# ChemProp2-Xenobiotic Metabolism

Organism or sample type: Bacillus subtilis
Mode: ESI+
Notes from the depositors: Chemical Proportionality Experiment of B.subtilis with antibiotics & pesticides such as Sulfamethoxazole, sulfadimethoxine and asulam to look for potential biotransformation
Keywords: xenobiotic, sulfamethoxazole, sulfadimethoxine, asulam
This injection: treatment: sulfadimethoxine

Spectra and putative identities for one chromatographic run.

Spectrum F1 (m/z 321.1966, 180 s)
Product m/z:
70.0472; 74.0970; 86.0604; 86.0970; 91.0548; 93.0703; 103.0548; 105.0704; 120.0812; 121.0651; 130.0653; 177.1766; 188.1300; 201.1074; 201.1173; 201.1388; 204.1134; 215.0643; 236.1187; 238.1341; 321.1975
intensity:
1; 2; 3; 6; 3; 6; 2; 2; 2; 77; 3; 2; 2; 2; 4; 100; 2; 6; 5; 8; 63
Ion formula C21H25N2O+; adduct and structure open. (p = 0.99).
Peaks: 321.1975 = C21H25N2O+ (precursor); 201.1388 = C13H17N2+; 121.0651 = C8H9O+; 93.0703 = C7H9+; 86.0970 = C5H12N+

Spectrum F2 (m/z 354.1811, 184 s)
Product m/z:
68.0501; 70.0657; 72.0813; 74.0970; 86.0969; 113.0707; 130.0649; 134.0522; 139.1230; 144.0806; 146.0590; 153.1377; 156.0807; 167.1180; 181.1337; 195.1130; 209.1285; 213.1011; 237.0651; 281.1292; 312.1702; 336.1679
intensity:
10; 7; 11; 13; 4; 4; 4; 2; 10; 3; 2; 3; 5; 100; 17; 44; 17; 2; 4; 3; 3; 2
Best ion formula, uncertain: C20H24N3O3+. (p = 0.69).
Peaks: 209.1285 = C11H17N2O2+; 195.1130 = C10H15N2O2+; 181.1337 = C10H17N2O+; 167.1180 = C9H15N2O+; 156.0807 = C11H10N+; 139.1230 = C8H15N2+; 74.0970 = C4H12N+; 72.0813 = C4H10N+; 70.0657 = C4H8N+; 68.0501 = C4H6N+

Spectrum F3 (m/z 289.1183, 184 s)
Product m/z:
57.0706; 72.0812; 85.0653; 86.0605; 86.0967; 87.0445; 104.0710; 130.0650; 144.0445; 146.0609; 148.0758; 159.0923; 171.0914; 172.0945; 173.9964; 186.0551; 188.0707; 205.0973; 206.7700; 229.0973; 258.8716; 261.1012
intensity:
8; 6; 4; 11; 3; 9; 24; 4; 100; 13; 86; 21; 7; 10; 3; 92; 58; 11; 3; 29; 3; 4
C15H17N2O4+; most likely C15H16N2O4 as [M+H]+. No structure assigned. (p = 0.98).
Peaks: 229.0973 = C13H13N2O2+ (C2H4O2 lost); 205.0973 = C11H13N2O2+ (C4H4O2 lost); 188.0707 = C11H10NO2+; 186.0551 = C11H8NO2+; 171.0914 = C11H11N2+; 159.0923 = C10H11N2+; 148.0758 = C9H10NO+; 146.0609 = C9H8NO+; 144.0445 = C9H6NO+; 130.0650 = C9H8N+; 104.0710 = C4H10NO2+; 87.0445 = C4H7O2+; 86.0605 = C4H8NO+; 85.0653 = C5H9O+; 72.0812 = C4H10N+; 57.0706 = C4H9+

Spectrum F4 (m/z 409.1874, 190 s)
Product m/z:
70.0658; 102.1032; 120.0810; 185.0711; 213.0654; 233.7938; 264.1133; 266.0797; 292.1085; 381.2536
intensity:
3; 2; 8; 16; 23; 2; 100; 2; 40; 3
C22H25N4O4+; most likely C22H24N4O4 as [M+H]+. No structure assigned. Class: Carboxylic acids and derivatives. (p = 0.99).
Peaks: 292.1085 = C17H14N3O2+; 264.1133 = C16H14N3O+; 213.0654 = C12H9N2O2+; 185.0711 = C11H9N2O+; 120.0810 = C8H10N+

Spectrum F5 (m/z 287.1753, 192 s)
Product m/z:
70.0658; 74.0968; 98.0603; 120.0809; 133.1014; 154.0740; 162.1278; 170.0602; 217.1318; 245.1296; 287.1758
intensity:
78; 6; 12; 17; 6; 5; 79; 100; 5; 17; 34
C17H23N2O2+; most likely C17H22N2O2 as [M+H]+. No structure assigned. Class: Carboxylic acids and derivatives. (p = 0.98).
Possible structures for C17H22N2O2 [M+H]+ (probability): CC(C)c1ccc(CC2N=C(O)C3CCCN3C2=O)cc1 (in silico), p=13%; other, p=87%
Peaks: 287.1758 = C17H23N2O2+ (precursor); 245.1296 = C14H17N2O2+ (C3H6 lost); 170.0602 = C11H8NO+; 162.1278 = C11H16N+; 133.1014 = C10H13+; 120.0809 = C8H10N+; 98.0603 = C5H8NO+; 74.0968 = C4H12N+; 70.0658 = C4H8N+

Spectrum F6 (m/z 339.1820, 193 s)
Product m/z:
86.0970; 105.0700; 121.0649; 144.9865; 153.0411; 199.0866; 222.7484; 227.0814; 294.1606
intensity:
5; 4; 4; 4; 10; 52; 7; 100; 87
C19H23N4O2+; most likely C19H22N4O2 as [M+H]+. No structure assigned. (p = 0.97).
Possible structures for C19H22N4O2 [M+H]+ (probability): Cc1nc(C(=O)NC(CC(C)C)C(N)=O)cc2c1[nH]c1ccccc12 (in silico), p=7%; CCC(C)C(NC(=O)c1cc2c([nH]c3ccccc32)c(C)n1)C(N)=O (in silico), p=6%; other, p=87%
Peaks: 294.1606 = C18H20N3O+ (CH3NO lost); 227.0814 = C13H11N2O2+; 199.0866 = C12H11N2O+; 153.0411 = C5H5N4O2+; 121.0649 = C8H9O+; 105.0700 = C8H9+; 86.0970 = C5H12N+

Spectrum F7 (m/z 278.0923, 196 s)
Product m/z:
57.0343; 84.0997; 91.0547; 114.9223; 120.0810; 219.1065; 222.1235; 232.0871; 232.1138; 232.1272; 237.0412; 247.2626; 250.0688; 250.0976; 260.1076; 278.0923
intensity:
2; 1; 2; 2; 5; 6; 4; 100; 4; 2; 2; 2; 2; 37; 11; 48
Ion formula C16H12N3O2+; adduct and structure open. (p = 0.98).
Possible structures for C16H11N3O2 [M+H]+ (probability): 2-indolo[3,2-b]quinoxalin-6-ylacetic acid, O=C(O)Cn1c2ccccc2c2nc3ccccc3nc21, p=18%; 2,6-dipyridin-2-ylpyridine-4-carboxylic acid, O=C(O)c1cc(-c2ccccn2)nc(-c2ccccn2)c1, p=11%; Indirubin-3'-monoxime, O=Nc1c(-c2c(O)[nH]c3ccccc23)[nH]c2ccccc12, p=3%; other, p=68%
Peaks: 278.0923 = C16H12N3O2+ (precursor); 250.0976 = C15H12N3O+ (CO lost); 232.0871 = C15H10N3+ (CH2O2 lost)

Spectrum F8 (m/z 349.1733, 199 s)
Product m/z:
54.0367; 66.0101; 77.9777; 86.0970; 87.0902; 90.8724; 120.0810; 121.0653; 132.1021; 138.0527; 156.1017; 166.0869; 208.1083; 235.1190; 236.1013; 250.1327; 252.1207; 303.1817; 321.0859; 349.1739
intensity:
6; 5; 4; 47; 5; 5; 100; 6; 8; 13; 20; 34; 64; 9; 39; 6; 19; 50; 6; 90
C16H26N2NaO5+; most likely C16H26N2O5 as [M+Na]+. No structure assigned. Class: Carboxylic acids and derivatives. This ion alone may not settle the call. (p = 0.92).
Peaks: 349.1739 = C16H26N2NaO5+ (precursor); 252.1207 = C11H19NNaO4+ (C5H7NO lost); 166.0869 = C9H12NO2+; 156.1017 = C8H14NO2+; 138.0527 = C5H9NNaO2+; 132.1021 = C6H14NO2+; 121.0653 = C8H9O+; 120.0810 = C8H10N+; 86.0970 = C5H12N+

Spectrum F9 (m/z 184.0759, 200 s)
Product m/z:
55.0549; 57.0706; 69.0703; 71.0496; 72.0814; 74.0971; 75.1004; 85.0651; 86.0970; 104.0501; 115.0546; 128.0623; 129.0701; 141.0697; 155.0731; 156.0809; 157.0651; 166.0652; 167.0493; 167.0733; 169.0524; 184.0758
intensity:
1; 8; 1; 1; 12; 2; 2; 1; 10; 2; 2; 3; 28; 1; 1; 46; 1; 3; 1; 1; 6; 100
Ion formula C12H10NO+; adduct and structure open. (p = 1.00).
Peaks: 184.0758 = C12H10NO+ (precursor); 169.0524 = C11H7NO+•; 166.0652 = C12H8N+ (H2O lost); 156.0809 = C11H10N+ (CO lost); 129.0701 = C10H9+ (C2HNO lost); 115.0546 = C9H7+ (C3H3NO lost); 104.0501 = C7H6N+ (C5H4O lost)

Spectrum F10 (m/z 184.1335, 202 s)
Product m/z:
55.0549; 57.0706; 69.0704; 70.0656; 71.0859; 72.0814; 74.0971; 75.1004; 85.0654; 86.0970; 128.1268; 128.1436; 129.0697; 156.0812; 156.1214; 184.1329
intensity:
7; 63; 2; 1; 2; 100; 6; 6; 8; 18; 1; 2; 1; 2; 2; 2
Ion formula C10H18NO2+; adduct and structure open. (p = 1.00).
Possible structures for C10H19NO3 [M+H-H2O]+ (probability): Val-C5:0, CCCCC(=O)NC(C(=O)O)C(C)C, p=24%; CC(C)CC(=O)NC(C(=O)O)C(C)C, p=3%; other, p=73%
Peaks: 184.1329 = C10H18NO2+ (precursor); 86.0970 = C5H12N+ (C5H6O2 lost); 85.0654 = C5H9O+ (C5H9NO lost); 74.0971 = C4H12N+; 72.0814 = C4H10N+; 57.0706 = C4H9+; 55.0549 = C4H7+

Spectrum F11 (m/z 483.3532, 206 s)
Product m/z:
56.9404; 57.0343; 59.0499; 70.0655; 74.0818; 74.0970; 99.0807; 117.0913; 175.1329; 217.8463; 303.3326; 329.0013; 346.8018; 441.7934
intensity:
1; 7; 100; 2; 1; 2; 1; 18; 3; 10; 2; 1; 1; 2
[M+H]+, C24H50O9, CC(COC(C)COC(C)CO)OCC(C)OCC(C)OCC(C)OCC(C)OCC(C)O, PPG (8) [level 2].
Peaks: 175.1329 = C9H19O3+; 117.0913 = C6H13O2+; 99.0807 = C6H11O+; 59.0499 = C3H7O+; 57.0343 = C3H5O+

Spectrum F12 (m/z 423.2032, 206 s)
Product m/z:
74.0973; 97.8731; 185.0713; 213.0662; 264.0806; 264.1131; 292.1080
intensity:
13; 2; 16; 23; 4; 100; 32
C23H27N4O4+; most likely C23H26N4O4 as [M+H]+. No structure assigned. Class: Carboxylic acids and derivatives. (p = 0.98).
Peaks: 292.1080 = C17H14N3O2+; 264.1131 = C16H14N3O+; 213.0662 = C12H9N2O2+; 185.0713 = C11H9N2O+; 74.0973 = C4H12N+

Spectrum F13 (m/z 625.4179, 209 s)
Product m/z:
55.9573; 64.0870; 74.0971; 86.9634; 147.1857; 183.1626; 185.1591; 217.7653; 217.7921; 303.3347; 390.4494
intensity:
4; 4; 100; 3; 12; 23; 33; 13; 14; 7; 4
No annotation.

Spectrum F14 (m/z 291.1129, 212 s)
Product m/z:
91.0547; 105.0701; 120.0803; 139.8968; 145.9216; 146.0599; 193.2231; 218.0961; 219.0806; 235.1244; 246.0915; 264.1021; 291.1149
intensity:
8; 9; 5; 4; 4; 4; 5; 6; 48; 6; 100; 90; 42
Best ion formula, uncertain: C18H15N2O2+. (p = 0.83).
Peaks: 291.1149 = C18H15N2O2+ (precursor); 264.1021 = C17H14NO2+ (HCN lost); 246.0915 = C17H12NO+ (CH3NO lost); 235.1244 = C16H15N2+ (C2O2 lost); 219.0806 = C16H11O+ (C2H4N2O lost); 218.0961 = C16H12N+ (C2H3NO2 lost); 146.0599 = C9H8NO+; 120.0803 = C8H10N+; 105.0701 = C8H9+; 91.0547 = C7H7+

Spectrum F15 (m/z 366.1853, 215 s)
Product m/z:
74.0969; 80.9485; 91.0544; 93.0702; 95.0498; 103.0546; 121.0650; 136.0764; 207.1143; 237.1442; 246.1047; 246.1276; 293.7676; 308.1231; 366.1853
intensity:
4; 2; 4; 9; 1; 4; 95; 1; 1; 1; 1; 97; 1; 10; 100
Best ion formula, uncertain: C26H24NO+. (p = 0.57).
Peaks: 366.1853 = C26H24NO+ (precursor); 246.1276 = C18H16N+; 121.0650 = C8H9O+; 93.0702 = C7H9+; 74.0969 = C4H12N+

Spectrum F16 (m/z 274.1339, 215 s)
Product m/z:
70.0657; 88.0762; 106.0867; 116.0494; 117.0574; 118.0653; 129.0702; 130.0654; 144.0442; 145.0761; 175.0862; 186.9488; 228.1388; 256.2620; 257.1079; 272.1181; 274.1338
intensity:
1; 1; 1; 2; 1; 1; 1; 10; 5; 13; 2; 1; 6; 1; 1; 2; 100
C18H16N3+; most likely C18H15N3 as [M+H]+. No structure assigned. (p = 0.94).
Possible structures for C18H15N3 [M+H]+ (probability): Cc1nc(Cc2c[nH]c3ccccc23)nc2ccccc12 (in silico), p=15%; 2-(indol-1-ylmethyl)-4-methylquinazoline, Cc1nc(Cn2ccc3ccccc32)nc2ccccc12, p=6%; other, p=79%
Peaks: 274.1338 = C18H16N3+ (precursor); 257.1079 = C18H13N2+ (NH3 lost); 145.0761 = C9H9N2+; 130.0654 = C9H8N+; 129.0702 = C10H9+; 118.0653 = C8H8N+; 116.0494 = C8H6N+; 70.0657 = C4H8N+

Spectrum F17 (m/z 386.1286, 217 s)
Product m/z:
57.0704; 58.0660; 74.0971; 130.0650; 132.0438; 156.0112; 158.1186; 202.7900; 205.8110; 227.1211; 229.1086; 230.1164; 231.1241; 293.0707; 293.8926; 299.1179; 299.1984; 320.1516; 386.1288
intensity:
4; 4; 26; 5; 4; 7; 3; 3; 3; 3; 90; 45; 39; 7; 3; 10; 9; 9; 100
C18H20N5O3S+; most likely C18H19N5O3S as [M+H]+. No structure assigned. Class: Benzene and substituted derivatives. (p = 0.95).
Possible structures for C18H19N5O3S [M+H]+ (probability): Nc1ccc(S(=O)(=O)Nc2nc3ccccc3nc2N2CCOCC2)cc1, p=11%; other, p=89%
Peaks: 386.1288 = C18H20N5O3S+ (precursor); 320.1516 = C18H18N5O+ (H2O2S lost); 293.0707 = C12H13N4O3S+ (C6H7N lost); 231.1241 = C12H15N4O+; 230.1164 = C12H14N4O+•; 229.1086 = C12H13N4O+; 156.0112 = C6H6NO2S+; 132.0438 = C8H6NO+; 130.0650 = C9H8N+; 74.0971 = C4H12N+; 58.0660 = C3H8N+; 57.0704 = C4H9+

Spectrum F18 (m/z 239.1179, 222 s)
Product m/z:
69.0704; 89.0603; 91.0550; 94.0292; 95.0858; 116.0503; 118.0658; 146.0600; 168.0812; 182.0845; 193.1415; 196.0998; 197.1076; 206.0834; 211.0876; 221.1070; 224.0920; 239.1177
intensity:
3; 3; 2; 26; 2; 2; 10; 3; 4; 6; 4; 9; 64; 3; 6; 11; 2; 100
Ion formula C15H15N2O+; adduct and structure open. (p = 1.00).
Peaks: 239.1177 = C15H15N2O+ (precursor); 221.1070 = C15H13N2+ (H2O lost); 211.0876 = C13H11N2O+ (C2H4 lost); 197.1076 = C13H13N2+ (C2H2O lost); 196.0998 = C13H12N2+•; 168.0812 = C12H10N+ (C3H5NO lost); 146.0600 = C9H8NO+ (C6H7N lost); 118.0658 = C8H8N+; 94.0292 = C5H4NO+; 69.0704 = C5H9+

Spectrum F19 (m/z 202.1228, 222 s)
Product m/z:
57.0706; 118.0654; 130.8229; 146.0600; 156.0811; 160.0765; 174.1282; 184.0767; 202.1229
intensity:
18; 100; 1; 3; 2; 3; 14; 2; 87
C13H16NO+; most likely C13H15NO as [M+H]+. No structure assigned. (p = 0.76).
Possible structures for C13H15NO [M+H]+ (probability): 1-(1H-indol-3-yl)-2-methylbutan-1-one, CCC(C)C(=O)c1c[nH]c2ccccc12, p=10%; other, p=90%
Peaks: 202.1229 = C13H16NO+ (precursor); 174.1282 = C12H16N+ (CO lost); 118.0654 = C8H8N+ (C5H8O lost); 57.0706 = C4H9+

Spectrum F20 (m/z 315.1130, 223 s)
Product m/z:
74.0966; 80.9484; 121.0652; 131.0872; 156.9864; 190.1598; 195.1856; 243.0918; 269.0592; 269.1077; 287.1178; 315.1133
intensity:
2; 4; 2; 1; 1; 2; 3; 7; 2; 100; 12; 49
C20H15N2O2+; most likely C20H14N2O2 as [M+H]+. No structure assigned. (p = 0.90).
Possible structures for C20H14N2O2 [M+H]+ (probability): O=C(O)c1cc2c([nH]c3ccccc32)c(C=Cc2ccccc2)n1, p=49%; C=C(c1ccccc1)c1nc(C(=O)O)cc2c1[nH]c1ccccc12, p=7%; other, p=44%
Peaks: 315.1133 = C20H15N2O2+ (precursor); 287.1178 = C19H15N2O+ (CO lost); 269.1077 = C19H13N2+ (CH2O2 lost); 243.0918 = C17H11N2+ (C3H4O2 lost)

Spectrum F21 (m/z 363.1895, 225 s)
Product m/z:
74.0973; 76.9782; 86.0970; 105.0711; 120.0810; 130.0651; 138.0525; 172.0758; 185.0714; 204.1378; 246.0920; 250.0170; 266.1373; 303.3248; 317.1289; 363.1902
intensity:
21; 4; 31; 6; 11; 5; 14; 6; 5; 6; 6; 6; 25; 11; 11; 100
C17H28N2NaO5+; most likely C17H28N2O5 as [M+Na]+. No structure assigned. Class: Carboxylic acids and derivatives. (p = 0.94).
Peaks: 363.1902 = C17H28N2NaO5+ (precursor); 266.1373 = C12H21NNaO4+ (C5H7NO lost); 204.1378 = C13H18NO+; 185.0714 = C11H9N2O+; 172.0758 = C11H10NO+; 138.0525 = C5H9NNaO2+; 130.0651 = C9H8N+; 120.0810 = C8H10N+; 86.0970 = C5H12N+; 74.0973 = C4H12N+

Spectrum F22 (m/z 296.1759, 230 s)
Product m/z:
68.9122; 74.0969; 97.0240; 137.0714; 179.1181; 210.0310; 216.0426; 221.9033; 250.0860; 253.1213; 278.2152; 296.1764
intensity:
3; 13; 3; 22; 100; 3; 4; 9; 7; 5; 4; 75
C18H22N3O+; most likely C18H21N3O as [M+H]+. No structure assigned. Class: Indoles and derivatives. (p = 0.92).
Possible structures for C18H21N3O [M+H]+ (probability): COc1nc(CC(C)C)cnc1Cc1c[nH]c2ccccc12, p=20%; Cc1nc(CC(C)C)c(=O)[nH]c1Cc1c[nH]c2ccccc12 (in silico), p=7%; CC(C)C(C)c1ncc(Cc2c[nH]c3ccccc23)[nH]c1=O (in silico), p=5%; other, p=68%
Peaks: 296.1764 = C18H22N3O+ (precursor); 179.1181 = C10H15N2O+; 137.0714 = C7H9N2O+; 74.0969 = C4H12N+

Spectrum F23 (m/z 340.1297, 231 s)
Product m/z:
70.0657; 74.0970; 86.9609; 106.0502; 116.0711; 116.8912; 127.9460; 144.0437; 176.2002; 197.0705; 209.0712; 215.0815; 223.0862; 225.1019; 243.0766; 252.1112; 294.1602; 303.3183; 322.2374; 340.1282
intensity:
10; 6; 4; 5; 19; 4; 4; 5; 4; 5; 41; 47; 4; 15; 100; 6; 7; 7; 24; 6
C18H18N3O4+; most likely C18H17N3O4 as [M+H]+. No structure assigned. (p = 0.93).
Peaks: 340.1282 = C18H18N3O4+ (precursor); 243.0766 = C13H11N2O3+ (C5H7NO lost); 225.1019 = C14H13N2O+; 215.0815 = C12H11N2O2+; 209.0712 = C13H9N2O+; 197.0705 = C12H9N2O+; 116.0711 = C5H10NO2+; 106.0502 = C3H8NO3+; 70.0657 = C4H8N+

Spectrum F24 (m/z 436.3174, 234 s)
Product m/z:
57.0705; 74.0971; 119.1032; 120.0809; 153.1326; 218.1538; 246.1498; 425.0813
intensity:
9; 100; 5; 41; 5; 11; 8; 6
Best ion formula, uncertain: C24H42N3O4+. Class: Carboxylic acids and derivatives. (p = 0.78).
Peaks: 246.1498 = C15H20NO2+; 218.1538 = C14H20NO+; 120.0809 = C8H10N+; 74.0971 = C4H12N+; 57.0705 = C4H9+

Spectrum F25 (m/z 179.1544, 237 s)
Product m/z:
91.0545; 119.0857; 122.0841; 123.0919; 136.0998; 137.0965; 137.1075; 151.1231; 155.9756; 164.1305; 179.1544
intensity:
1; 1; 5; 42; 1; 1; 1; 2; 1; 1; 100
C11H19N2+; most likely C11H18N2 as [M+H]+. No structure assigned. Class: Diazines. (p = 0.93).
Possible structures for C11H18N2 [M+H]+ (probability): Cc1cnc(C)c(CCC(C)C)n1, p=10%; 2,5-Dimethyl-3-(2-methylbutyl)pyrazine, CCC(C)Cc1nc(C)cnc1C, p=5%; other, p=85%
Peaks: 179.1544 = C11H19N2+ (precursor); 151.1231 = C9H15N2+ (C2H4 lost); 123.0919 = C7H11N2+ (C4H8 lost); 122.0841 = C7H10N2+•
